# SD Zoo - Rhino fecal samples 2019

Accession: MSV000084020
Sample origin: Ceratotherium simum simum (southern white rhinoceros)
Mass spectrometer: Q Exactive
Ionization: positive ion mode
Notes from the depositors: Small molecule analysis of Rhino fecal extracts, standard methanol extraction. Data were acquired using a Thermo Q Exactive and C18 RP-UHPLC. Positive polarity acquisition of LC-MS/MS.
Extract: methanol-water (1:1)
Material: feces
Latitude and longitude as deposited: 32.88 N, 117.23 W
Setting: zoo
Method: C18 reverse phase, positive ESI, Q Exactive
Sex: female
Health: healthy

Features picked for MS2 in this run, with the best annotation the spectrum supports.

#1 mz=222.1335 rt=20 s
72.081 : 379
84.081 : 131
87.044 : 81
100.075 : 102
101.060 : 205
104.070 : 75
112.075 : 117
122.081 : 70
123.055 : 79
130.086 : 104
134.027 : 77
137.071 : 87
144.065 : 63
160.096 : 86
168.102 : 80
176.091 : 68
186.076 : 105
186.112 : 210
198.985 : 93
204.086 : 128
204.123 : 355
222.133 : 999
Likely formula C9H19NO5 ([M+H]+, ion C9H20NO5+). (p = 0.99).
Peak assignments: m/z 72.081 C4H10N+ (C5H10O5 lost) | m/z 84.081 C5H10N+ (C4H10O5 lost) | m/z 87.044 C4H7O2+ (C5H13NO3 lost) | m/z 100.075 C5H10NO+ (C4H10O4 lost) | m/z 101.060 C5H9O2+ (C4H11NO3 lost) | m/z 104.070 C4H10NO2+ (C5H10O3 lost) | m/z 112.075 C6H10NO+ (C3H10O4 lost) | m/z 122.081 C4H12NO3+ (C5H8O2 lost) | m/z 130.086 C6H12NO2+ (C3H8O3 lost) | m/z 144.065 C6H10NO3+ (C3H10O2 lost) | m/z 160.096 C7H14NO3+ (C2H6O2 lost) | m/z 168.102 C9H14NO2+ (3 H2O lost) | m/z 176.091 C7H14NO4+ (C2H6O lost) | m/z 186.112 C9H16NO3+ (2 H2O lost) | m/z 204.123 C9H18NO4+ (H2O lost) | m/z 222.133 precursor
Structure candidates for C9H19NO5 [M+H]+, most likely first: O=C(O)CCCCNCC(O)C(O)CO (in silico) 17% | O=C(O)CCCCNC(CO)(CO)CO 6% | OCCC(CCO)=NC(CO)(CO)CO 3% | other 74%

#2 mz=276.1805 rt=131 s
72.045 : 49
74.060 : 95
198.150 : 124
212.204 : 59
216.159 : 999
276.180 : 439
Likely formula C13H25NO5 ([M+H]+, ion C13H26NO5+). (p = 0.95).
Peak assignments: m/z 72.045 C3H6NO+ | m/z 74.060 C3H8NO+ | m/z 216.159 C11H22NO3+ (C2H4O2 lost) | m/z 276.180 precursor

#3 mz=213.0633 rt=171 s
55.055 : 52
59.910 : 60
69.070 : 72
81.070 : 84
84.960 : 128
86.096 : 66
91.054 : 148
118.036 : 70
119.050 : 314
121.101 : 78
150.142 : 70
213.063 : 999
Ion formula C10H10N2NaO2+; adduct and structure open. Another ion of the same compound would help confirm this. (p = 0.91).
Peak assignments: m/z 55.055 C4H7+ (C6H3N2NaO2 lost) | m/z 81.070 C6H9+ (C4HN2NaO2 lost) | m/z 91.054 C7H7+ (C3H3N2NaO2 lost) | m/z 119.050 C8H7O+ (C2H3N2NaO lost) | m/z 213.063 precursor

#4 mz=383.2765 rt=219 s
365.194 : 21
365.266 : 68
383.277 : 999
Likely formula C20H40O5 ([M+Na]+, ion C20H40NaO5+). (p = 0.95).
Peak assignments: m/z 365.266 C20H38NaO4+ (H2O lost) | m/z 383.277 precursor

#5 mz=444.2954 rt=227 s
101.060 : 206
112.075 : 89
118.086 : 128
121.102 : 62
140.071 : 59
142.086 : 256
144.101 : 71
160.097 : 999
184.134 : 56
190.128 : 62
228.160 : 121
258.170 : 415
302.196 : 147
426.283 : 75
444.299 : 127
Best ion formula, uncertain: C23H42NO7+. (p = 0.82).
Peak assignments: m/z 101.060 C5H9O2+ | m/z 112.075 C6H10NO+ | m/z 118.086 C5H12NO2+ | m/z 121.102 C9H13+ | m/z 140.071 C7H10NO2+ | m/z 142.086 C7H12NO2+ | m/z 144.101 C7H14NO2+ | m/z 160.097 C7H14NO3+ | m/z 184.134 C10H18NO2+ | m/z 228.160 C12H22NO3+ | m/z 258.170 C13H24NO4+ (C10H18O3 lost) | m/z 302.196 C15H28NO5+ (C8H14O2 lost) | m/z 444.299 precursor

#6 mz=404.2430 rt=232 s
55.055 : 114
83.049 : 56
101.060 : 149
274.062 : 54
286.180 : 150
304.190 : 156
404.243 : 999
Precursor ion composition C23H34NO5+; no structure assigned.
Peak assignments: m/z 55.055 C4H7+ | m/z 83.049 C5H7O+ | m/z 101.060 C5H9O2+ | m/z 286.180 C18H24NO2+ (C5H10O3 lost) | m/z 304.190 C18H26NO3+ (C5H8O2 lost) | m/z 404.243 precursor

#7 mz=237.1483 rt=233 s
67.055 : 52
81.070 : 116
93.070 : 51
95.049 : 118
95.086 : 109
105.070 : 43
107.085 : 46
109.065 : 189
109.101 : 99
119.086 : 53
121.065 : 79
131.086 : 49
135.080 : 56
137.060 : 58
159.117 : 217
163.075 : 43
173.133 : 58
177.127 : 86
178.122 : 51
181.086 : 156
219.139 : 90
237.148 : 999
Ion formula C14H21O3+; adduct and structure open. (p = 1.00).
Peak assignments: m/z 67.055 C5H7+ (C9H14O3 lost) | m/z 81.070 C6H9+ (C8H12O3 lost) | m/z 93.070 C7H9+ (C7H12O3 lost) | m/z 95.049 C6H7O+ (C8H14O2 lost) | m/z 95.086 C7H11+ (C7H10O3 lost) | m/z 105.070 C8H9+ (C6H12O3 lost) | m/z 107.085 C8H11+ (C6H10O3 lost) | m/z 109.065 C7H9O+ (C7H12O2 lost) | m/z 109.101 C8H13+ (C6H8O3 lost) | m/z 119.086 C9H11+ (C5H10O3 lost) | m/z 121.065 C8H9O+ (C6H12O2 lost) | m/z 131.086 C10H11+ (C4H10O3 lost) | m/z 135.080 C9H11O+ (C5H10O2 lost) | m/z 137.060 C8H9O2+ (C6H12O lost) | m/z 159.117 C12H15+ (C2H6O3 lost) | m/z 163.075 C10H11O2+ (C4H10O lost) | m/z 173.133 C13H17+ (CH2O2 + H2O lost) | m/z 177.127 C12H17O+ (C2H4O2 lost) | m/z 181.086 C10H13O3+ (C4H8 lost) | m/z 219.139 C14H19O2+ (H2O lost) | m/z 237.148 precursor

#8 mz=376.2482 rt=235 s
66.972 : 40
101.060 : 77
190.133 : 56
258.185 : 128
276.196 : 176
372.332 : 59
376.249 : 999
Ion formula C22H34NO4+; adduct and structure open. (p = 0.97).
Peak assignments: m/z 101.060 C5H9O2+ | m/z 258.185 C17H24NO+ (C5H10O3 lost) | m/z 276.196 C17H26NO2+ (C5H8O2 lost) | m/z 376.249 precursor

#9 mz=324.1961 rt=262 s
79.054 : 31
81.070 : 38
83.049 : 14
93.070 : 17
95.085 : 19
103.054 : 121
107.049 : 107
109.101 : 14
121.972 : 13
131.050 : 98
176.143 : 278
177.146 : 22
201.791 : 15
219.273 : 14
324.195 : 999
Ion formula C21H26NO2+; adduct and structure open. (p = 0.99).
Peak assignments: m/z 79.054 C6H7+ | m/z 81.070 C6H9+ | m/z 83.049 C5H7O+ | m/z 93.070 C7H9+ | m/z 95.085 C7H11+ | m/z 103.054 C8H7+ | m/z 107.049 C7H7O+ | m/z 109.101 C8H13+ | m/z 131.050 C9H7O+ (C12H19NO lost) | m/z 176.143 C12H18N+ (C9H8O2 lost) | m/z 324.195 precursor

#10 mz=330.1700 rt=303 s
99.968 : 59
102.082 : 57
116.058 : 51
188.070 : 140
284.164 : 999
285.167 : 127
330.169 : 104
Likely formula C19H23NO4 ([M+H]+, ion C19H24NO4+). (p = 0.97).
Peak assignments: m/z 188.070 C11H10NO2+ (C8H14O2 lost) | m/z 284.164 C18H22NO2+ (CH2O2 lost) | m/z 330.169 precursor
Structure candidates for C19H23NO4 [M+H]+, most likely first: O=C(O)C(CC1CCCCC1)N1CC(Oc2ccccc2)=CC1=O 14% | other 86%

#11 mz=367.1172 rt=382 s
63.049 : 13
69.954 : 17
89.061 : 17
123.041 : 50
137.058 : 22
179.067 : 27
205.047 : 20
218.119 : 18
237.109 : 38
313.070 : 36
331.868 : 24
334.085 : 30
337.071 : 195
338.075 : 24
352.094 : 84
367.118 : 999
Likely formula C21H18O6 ([M+H]+, ion C21H19O6+). (p = 0.97).
Peak assignments: m/z 313.070 C17H13O6+ (C4H6 lost) | m/z 337.071 C19H13O6+ (C2H6 lost) | m/z 352.094 C20H16O6+• | m/z 367.118 precursor
Structure candidates for C21H18O6 [M+H]+, most likely first: COc1c(-c2ccc(O)cc2)oc2cc3c(c(O)c2c1=O)C=CC(C)(C)O3 16% | COc1c(-c2ccc(O)cc2)oc2c3c(cc(O)c2c1=O)OC(C)(C)C=C3 (in silico) 14% | COc1c2c(c3oc(Oc4ccccc4)cc(=O)c3c1O)C=CC(C)(C)O2 4% | other 66%

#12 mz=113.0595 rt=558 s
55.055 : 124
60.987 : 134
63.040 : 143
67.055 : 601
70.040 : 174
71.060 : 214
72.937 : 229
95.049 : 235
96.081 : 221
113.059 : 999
Likely formula C6H8O2 ([M+H]+, ion C6H9O2+). (p = 0.96).
Peak assignments: m/z 55.055 C4H7+ (C2H2O2 lost) | m/z 67.055 C5H7+ (CH2O2 lost) | m/z 95.049 C6H7O+ (H2O lost) | m/z 113.059 precursor
